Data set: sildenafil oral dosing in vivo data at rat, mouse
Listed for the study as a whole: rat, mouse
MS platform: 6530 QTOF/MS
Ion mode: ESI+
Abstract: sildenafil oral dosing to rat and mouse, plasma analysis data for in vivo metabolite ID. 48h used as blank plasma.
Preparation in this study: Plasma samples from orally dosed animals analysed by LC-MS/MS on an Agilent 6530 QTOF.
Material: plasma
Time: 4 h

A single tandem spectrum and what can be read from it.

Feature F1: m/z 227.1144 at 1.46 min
100.953 44
101.966 3
102.956 4
110.071 100 C5H8N3+
111.076 13
114.943 3
122.073 3
177.830 4
Likely formula C9H14N4O3 ([M+H]+, ion C9H15N4O3+). Likely class: Carboxylic acids and derivatives. Confidence 0.96.
Possible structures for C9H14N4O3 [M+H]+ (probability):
Carnosine, NCCC(=O)NC(Cc1cnc[nH]1)C(=O)O (0.04)
Alanylhistidine, CC(N)C(=O)NC(Cc1cnc[nH]1)C(=O)O (0.04)
2-(ethylcarbamoylamino)-3-(1H-imidazol-5-yl)propanoic acid, CCNC(=O)NC(Cc1cnc[nH]1)C(=O)O (0.04)
none of these (0.88)
